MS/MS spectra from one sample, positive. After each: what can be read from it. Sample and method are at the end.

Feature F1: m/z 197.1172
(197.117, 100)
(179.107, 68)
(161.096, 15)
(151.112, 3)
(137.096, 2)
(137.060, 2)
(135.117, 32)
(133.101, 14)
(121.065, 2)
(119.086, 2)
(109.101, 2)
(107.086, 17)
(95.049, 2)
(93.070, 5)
Level 2: Loliolide | C11H16O3 | [M+H]+ | CC1(C)CC(O)CC2(C)OC(=O)C=C12. tR 4.2 min.
Peak formulas, by exact mass: 93.070 C7H9+; 95.049 C6H7O+; 107.086 C8H11+ loss of C3H6O3; 109.101 C8H13+ loss of C3H4O3; 119.086 C9H11+ loss of C2H6O3; 121.065 C8H9O+ loss of C3H8O2; 133.101 C10H13+ loss of CH2O2 + H2O; 135.117 C10H15+ loss of CH2O3; 137.060 C8H9O2+ loss of C3H8O; 137.096 C9H13O+ loss of C2H4O2; 151.112 C10H15O+ loss of CH2O2; 161.096 C11H13O+ loss of 2 H2O; 179.107 C11H15O2+ loss of H2O; 197.117 C11H17O3+ (precursor)

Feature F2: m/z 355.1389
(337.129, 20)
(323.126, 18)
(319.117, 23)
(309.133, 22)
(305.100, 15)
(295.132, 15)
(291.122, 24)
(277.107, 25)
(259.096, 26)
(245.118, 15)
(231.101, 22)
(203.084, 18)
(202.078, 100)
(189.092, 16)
C17H23O8+; most likely C17H22O8 as [M+H]+. No structure assigned. (p = 0.89). tR 4.3 min.
Peak formulas, by exact mass: 189.092 C12H13O2+; 231.101 C14H15O3+; 245.118 C15H17O3+; 259.096 C15H15O4+ loss of C2H8O4; 277.107 C15H17O5+ loss of C2H6O3; 309.133 C16H21O6+ loss of CH2O2; 319.117 C17H19O6+ loss of 2 H2O; 337.129 C17H21O7+ loss of H2O

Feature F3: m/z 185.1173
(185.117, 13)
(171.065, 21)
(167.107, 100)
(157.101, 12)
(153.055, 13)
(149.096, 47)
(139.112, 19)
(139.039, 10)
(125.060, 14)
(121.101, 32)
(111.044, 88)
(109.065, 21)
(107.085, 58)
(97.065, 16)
C10H17O3+; most likely C10H16O3 as [M+H]+. No structure assigned. (p = 0.92). tR 4.3 min.
Peak formulas, by exact mass: 97.065 C6H9O+ loss of C4H8O2; 107.085 C8H11+ loss of C2H6O3; 109.065 C7H9O+ loss of C3H8O2; 111.044 C6H7O2+ loss of C4H10O; 121.101 C9H13+ loss of CH2O2 + H2O; 125.060 C7H9O2+ loss of C3H8O; 139.112 C9H15O+ loss of CH2O2; 149.096 C10H13O+ loss of 2 H2O; 167.107 C10H15O2+ loss of H2O; 185.117 C10H17O3+ (precursor)

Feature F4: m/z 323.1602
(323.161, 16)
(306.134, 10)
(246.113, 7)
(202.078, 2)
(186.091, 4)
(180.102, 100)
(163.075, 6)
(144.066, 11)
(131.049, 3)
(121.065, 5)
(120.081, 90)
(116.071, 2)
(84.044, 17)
Composition C16H23N2O5+; not identified further. Class: Carboxylic acids and derivatives. (p = 1.00). tR 4.3 min.
Peak formulas, by exact mass: 84.044 C4H6NO+; 120.081 C8H10N+; 121.065 C8H9O+; 144.066 C6H10NO3+; 163.075 C10H11O2+; 180.102 C10H14NO2+; 186.091 C12H12NO+; 246.113 C14H16NO3+ loss of C2H7NO2; 306.134 C16H20NO5+ loss of NH3; 323.161 C16H23N2O5+ (precursor)

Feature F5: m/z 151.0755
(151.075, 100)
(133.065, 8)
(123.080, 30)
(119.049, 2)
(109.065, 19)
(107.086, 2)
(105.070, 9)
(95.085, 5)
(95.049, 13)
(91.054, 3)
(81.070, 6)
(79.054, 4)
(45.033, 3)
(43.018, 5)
Composition C9H11O2+; not identified further. (p = 1.00). tR 4.3 min.
Peak formulas, by exact mass: 43.018 C2H3O+; 45.033 C2H5O+; 79.054 C6H7+ loss of C3H4O2; 81.070 C6H9+ loss of C3H2O2; 91.054 C7H7+ loss of C2H4O2; 95.049 C6H7O+ loss of C3H4O; 95.085 C7H11+ loss of C2O2; 105.070 C8H9+ loss of CH2O2; 107.086 C8H11+ loss of CO2; 109.065 C7H9O+ loss of C2H2O; 119.049 C8H7O+ loss of CH4O; 123.080 C8H11O+ loss of CO; 133.065 C9H9O+ loss of H2O; 151.075 C9H11O2+ (precursor)

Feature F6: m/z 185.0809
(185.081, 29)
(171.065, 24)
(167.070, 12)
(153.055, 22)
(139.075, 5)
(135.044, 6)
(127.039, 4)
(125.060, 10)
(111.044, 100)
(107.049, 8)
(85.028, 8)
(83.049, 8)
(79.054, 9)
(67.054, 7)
Composition C9H13O4+; not identified further. (p = 1.00). tR 4.3 min.
Peak formulas, by exact mass: 67.054 C5H7+; 79.054 C6H7+; 83.049 C5H7O+; 85.028 C4H5O2+; 107.049 C7H7O+ loss of C2H6O3; 111.044 C6H7O2+ loss of C3H6O2; 125.060 C7H9O2+ loss of C2H4O2; 127.039 C6H7O3+ loss of C3H6O; 135.044 C8H7O2+ loss of CH6O2; 139.075 C8H11O2+ loss of CH2O2; 153.055 C8H9O3+ loss of CH4O; 167.070 C9H11O3+ loss of H2O; 171.065 C8H11O4+ loss of CH2; 185.081 C9H13O4+ (precursor)

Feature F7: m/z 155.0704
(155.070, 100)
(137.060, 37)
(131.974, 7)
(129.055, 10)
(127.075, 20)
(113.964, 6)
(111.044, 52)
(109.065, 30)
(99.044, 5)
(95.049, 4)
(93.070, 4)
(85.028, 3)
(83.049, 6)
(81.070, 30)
Composition C8H11O3+; not identified further. (p = 1.00). tR 4.3 min.
Peak formulas, by exact mass: 81.070 C6H9+ loss of C2H2O3; 83.049 C5H7O+ loss of C3H4O2; 85.028 C4H5O2+ loss of C4H6O; 93.070 C7H9+ loss of CH2O3; 95.049 C6H7O+ loss of C2H4O2; 99.044 C5H7O2+ loss of C3H4O; 109.065 C7H9O+ loss of CH2O2; 111.044 C6H7O2+ loss of C2H4O; 127.075 C7H11O2+ loss of CO; 129.055 C6H9O3+ loss of C2H2; 137.060 C8H9O2+ loss of H2O; 155.070 C8H11O3+ (precursor)

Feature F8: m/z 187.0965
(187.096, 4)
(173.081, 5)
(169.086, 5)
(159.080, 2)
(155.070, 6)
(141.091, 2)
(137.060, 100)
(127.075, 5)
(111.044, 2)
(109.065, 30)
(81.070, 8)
C9H15O4+; most likely C9H14O4 as [M+H]+. No structure assigned. (p = 0.97). tR 4.4 min.
Peak formulas, by exact mass: 81.070 C6H9+; 109.065 C7H9O+ loss of C2H6O3; 127.075 C7H11O2+ loss of C2H4O2; 137.060 C8H9O2+ loss of CH6O2; 155.070 C8H11O3+ loss of CH4O; 169.086 C9H13O3+ loss of H2O; 173.081 C8H13O4+ loss of CH2; 187.096 C9H15O4+ (precursor)

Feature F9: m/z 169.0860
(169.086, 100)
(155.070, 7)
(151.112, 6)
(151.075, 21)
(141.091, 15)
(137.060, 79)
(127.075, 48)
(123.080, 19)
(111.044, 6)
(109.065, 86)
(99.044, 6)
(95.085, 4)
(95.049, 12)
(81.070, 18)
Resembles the [M+H-H2O]+ spectrum of Vanylglycol (COc1cc(C(O)CO)ccc1O, m/z 167.0703); the precursor differs by +H2. That gives C9H13O3+. Treat the relationship as a lead only. tR 4.4 min.
Peak formulas, by exact mass: 81.070 C6H9+ loss of C3H4O3; 95.049 C6H7O+ loss of C3H6O2; 109.065 C7H9O+ loss of C2H4O2; 111.044 C6H7O2+ loss of C3H6O; 123.080 C8H11O+ loss of CH2O2; 127.075 C7H11O2+ loss of C2H2O; 137.060 C8H9O2+ loss of CH4O; 151.075 C9H11O2+ loss of H2O; 155.070 C8H11O3+ loss of CH2; 169.086 C9H13O3+ (precursor)

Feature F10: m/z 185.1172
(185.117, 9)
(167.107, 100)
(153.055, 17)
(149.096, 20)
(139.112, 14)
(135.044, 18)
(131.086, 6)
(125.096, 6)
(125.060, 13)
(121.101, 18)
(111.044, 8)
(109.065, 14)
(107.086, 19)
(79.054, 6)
C10H17O3+; most likely C10H16O3 as [M+H]+. No structure assigned. (p = 0.91). tR 4.4 min.
Peak formulas, by exact mass: 79.054 C6H7+; 107.086 C8H11+ loss of C2H6O3; 109.065 C7H9O+ loss of C3H8O2; 111.044 C6H7O2+ loss of C4H10O; 121.101 C9H13+ loss of CH2O2 + H2O; 125.060 C7H9O2+ loss of C3H8O; 125.096 C8H13O+ loss of C2H4O2; 131.086 C10H11+ loss of 3 H2O; 139.112 C9H15O+ loss of CH2O2; 149.096 C10H13O+ loss of 2 H2O; 167.107 C10H15O2+ loss of H2O; 185.117 C10H17O3+ (precursor)

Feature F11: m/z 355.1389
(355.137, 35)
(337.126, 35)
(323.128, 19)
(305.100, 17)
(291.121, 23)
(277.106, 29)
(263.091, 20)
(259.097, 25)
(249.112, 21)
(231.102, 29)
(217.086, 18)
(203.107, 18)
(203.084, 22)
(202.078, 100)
C17H23O8+; most likely C17H22O8 as [M+H]+. No structure assigned. (p = 0.93). tR 4.4 min.
Peak formulas, by exact mass: 203.107 C13H15O2+; 217.086 C13H13O3+; 231.102 C14H15O3+; 249.112 C14H17O4+; 259.097 C15H15O4+ loss of C2H8O4; 263.091 C14H15O5+ loss of C3H8O3; 277.106 C15H17O5+ loss of C2H6O3; 355.137 C17H23O8+ (precursor)

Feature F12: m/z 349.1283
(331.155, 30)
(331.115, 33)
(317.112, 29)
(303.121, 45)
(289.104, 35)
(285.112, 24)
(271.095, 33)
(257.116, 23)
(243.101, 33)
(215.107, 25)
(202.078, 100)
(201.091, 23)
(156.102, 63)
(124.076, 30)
Composition C18H21O7+; not identified further. Another ion of the same compound would help confirm this. (p = 0.97). tR 4.5 min.
Peak formulas, by exact mass: 201.091 C13H13O2+; 215.107 C14H15O2+; 243.101 C15H15O3+; 257.116 C16H17O3+ loss of C2H4O4; 285.112 C17H17O4+ loss of CH2O2 + H2O

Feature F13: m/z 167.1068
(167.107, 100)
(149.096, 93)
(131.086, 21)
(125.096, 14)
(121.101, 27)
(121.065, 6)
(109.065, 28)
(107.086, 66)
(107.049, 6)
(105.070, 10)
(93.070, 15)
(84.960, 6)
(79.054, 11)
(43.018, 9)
Composition C10H15O2+; not identified further. Possibly formed in the source. (p = 1.00). tR 4.5 min.
Peak formulas, by exact mass: 43.018 C2H3O+; 79.054 C6H7+ loss of C4H8O2; 93.070 C7H9+ loss of C3H6O2; 105.070 C8H9+ loss of C2H6O2; 107.049 C7H7O+ loss of C3H8O; 107.086 C8H11+ loss of C2H4O2; 109.065 C7H9O+ loss of C3H6O; 121.065 C8H9O+ loss of C2H6O; 121.101 C9H13+ loss of CH2O2; 125.096 C8H13O+ loss of C2H2O; 131.086 C10H11+ loss of 2 H2O; 149.096 C10H13O+ loss of H2O; 167.107 C10H15O2+ (precursor)

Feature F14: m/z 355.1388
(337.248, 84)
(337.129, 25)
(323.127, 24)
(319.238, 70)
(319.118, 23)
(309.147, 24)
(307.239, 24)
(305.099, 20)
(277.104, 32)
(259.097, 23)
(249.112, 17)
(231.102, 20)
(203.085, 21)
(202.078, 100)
Composition C17H23O8+; not identified further. Another ion of the same compound would help confirm this. (p = 0.94). tR 4.5 min.
Peak formulas, by exact mass: 231.102 C14H15O3+; 249.112 C14H17O4+; 259.097 C15H15O4+ loss of C2H8O4; 319.118 C17H19O6+ loss of 2 H2O; 337.129 C17H21O7+ loss of H2O

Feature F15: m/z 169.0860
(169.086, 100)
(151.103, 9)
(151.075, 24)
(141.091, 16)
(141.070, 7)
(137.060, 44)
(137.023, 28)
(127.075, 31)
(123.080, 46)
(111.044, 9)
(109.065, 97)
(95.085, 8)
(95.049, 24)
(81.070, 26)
Composition C9H13O3+; not identified further. (p = 0.99). tR 4.5 min.
Peak formulas, by exact mass: 81.070 C6H9+ loss of C3H4O3; 95.049 C6H7O+ loss of C3H6O2; 95.085 C7H11+ loss of C2H2O3; 109.065 C7H9O+ loss of C2H4O2; 111.044 C6H7O2+ loss of C3H6O; 123.080 C8H11O+ loss of CH2O2; 127.075 C7H11O2+ loss of C2H2O; 137.060 C8H9O2+ loss of CH4O; 141.091 C8H13O2+ loss of CO; 151.075 C9H11O2+ loss of H2O; 169.086 C9H13O3+ (precursor)

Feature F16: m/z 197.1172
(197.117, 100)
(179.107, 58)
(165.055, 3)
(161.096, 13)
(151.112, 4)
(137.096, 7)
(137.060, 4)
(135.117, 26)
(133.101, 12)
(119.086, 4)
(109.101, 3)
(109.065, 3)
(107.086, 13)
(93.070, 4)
Putatively Loliolide (C11H16O3, [M+H]+): CC1(C)CC(O)CC2(C)OC(=O)C=C12. Class: Organoheterocyclic compounds > Benzofurans. tR 4.5 min.
Peak formulas, by exact mass: 93.070 C7H9+; 107.086 C8H11+ loss of C3H6O3; 109.065 C7H9O+ loss of C4H8O2; 109.101 C8H13+ loss of C3H4O3; 119.086 C9H11+ loss of C2H6O3; 133.101 C10H13+ loss of CH2O2 + H2O; 135.117 C10H15+ loss of CH2O3; 137.060 C8H9O2+ loss of C3H8O; 137.096 C9H13O+ loss of C2H4O2; 151.112 C10H15O+ loss of CH2O2; 161.096 C11H13O+ loss of 2 H2O; 179.107 C11H15O2+ loss of H2O; 197.117 C11H17O3+ (precursor)

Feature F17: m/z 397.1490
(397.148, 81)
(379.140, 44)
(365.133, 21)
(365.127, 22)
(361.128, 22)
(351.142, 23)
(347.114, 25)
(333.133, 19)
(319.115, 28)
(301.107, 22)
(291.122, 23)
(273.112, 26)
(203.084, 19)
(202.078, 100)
C19H25O9+; most likely C19H24O9 as [M+H]+. No structure assigned. (p = 0.91). tR 4.5 min.
Peak formulas, by exact mass: 273.112 C16H17O4+; 291.122 C16H19O5+; 301.107 C17H17O5+ loss of C2H8O4; 333.133 C18H21O6+ loss of CH2O2 + H2O; 361.128 C19H21O7+ loss of 2 H2O; 397.148 C19H25O9+ (precursor)

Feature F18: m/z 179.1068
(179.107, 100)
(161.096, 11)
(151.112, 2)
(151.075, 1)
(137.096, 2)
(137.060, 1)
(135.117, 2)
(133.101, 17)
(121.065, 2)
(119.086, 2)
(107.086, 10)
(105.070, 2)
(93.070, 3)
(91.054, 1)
Composition C11H15O2+; not identified further. (p = 1.00). tR 4.6 min.
Peak formulas, by exact mass: 91.054 C7H7+ loss of C4H8O2; 93.070 C7H9+ loss of C4H6O2; 105.070 C8H9+ loss of C3H6O2; 107.086 C8H11+ loss of C3H4O2; 119.086 C9H11+ loss of C2H4O2; 121.065 C8H9O+ loss of C3H6O; 133.101 C10H13+ loss of CH2O2; 135.117 C10H15+ loss of CO2; 137.060 C8H9O2+ loss of C3H6; 137.096 C9H13O+ loss of C2H2O; 151.075 C9H11O2+ loss of C2H4; 151.112 C10H15O+ loss of CO; 161.096 C11H13O+ loss of H2O; 179.107 C11H15O2+ (precursor)

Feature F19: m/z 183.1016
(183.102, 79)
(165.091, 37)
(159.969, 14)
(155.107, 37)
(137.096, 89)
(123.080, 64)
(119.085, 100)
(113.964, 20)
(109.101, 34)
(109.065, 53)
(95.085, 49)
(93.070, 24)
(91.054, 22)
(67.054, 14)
Composition C10H15O3+; not identified further. (p = 1.00). tR 4.6 min.
Peak formulas, by exact mass: 67.054 C5H7+; 91.054 C7H7+ loss of C3H8O3; 93.070 C7H9+ loss of C3H6O3; 95.085 C7H11+ loss of C3H4O3; 109.065 C7H9O+ loss of C3H6O2; 109.101 C8H13+ loss of C2H2O3; 119.085 C9H11+ loss of CH2O2 + H2O; 123.080 C8H11O+ loss of C2H4O2; 137.096 C9H13O+ loss of CH2O2; 155.107 C9H15O2+ loss of CO; 165.091 C10H13O2+ loss of H2O; 183.102 C10H15O3+ (precursor)

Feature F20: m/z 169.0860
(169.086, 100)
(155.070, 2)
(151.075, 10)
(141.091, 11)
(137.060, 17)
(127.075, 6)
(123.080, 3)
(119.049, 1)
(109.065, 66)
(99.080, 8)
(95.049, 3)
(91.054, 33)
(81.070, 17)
Composition C9H13O3+; not identified further. (p = 1.00). tR 4.6 min.
Peak formulas, by exact mass: 81.070 C6H9+ loss of C3H4O3; 91.054 C7H7+ loss of C2H6O3; 95.049 C6H7O+ loss of C3H6O2; 99.080 C6H11O+ loss of C3H2O2; 109.065 C7H9O+ loss of C2H4O2; 127.075 C7H11O2+ loss of C2H2O; 137.060 C8H9O2+ loss of CH4O; 141.091 C8H13O2+ loss of CO; 151.075 C9H11O2+ loss of H2O; 169.086 C9H13O3+ (precursor)

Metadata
Listed for the study as a whole: Synechococcus, environmental samples
Acquired on: Orbitrap Exploris 480
Preparation in this study: Seawater DOM extracted by PPL SPE, mixed with Synechococcus methanol extract, redissolved in 50% methanol. Hypersil Gold C18 column, water/acetonitrile with 0.1% formic acid gradient, Orbitrap Exploris 480, HESI positive mode, MS2 DDA.
Sample: material: DOM extract with medium algal extract (15 ug); method: Pos mode, MS2, Orbitrap Exploris 480, C18
Title: DOM Interlab Ring Trial LCMS - Lab 26
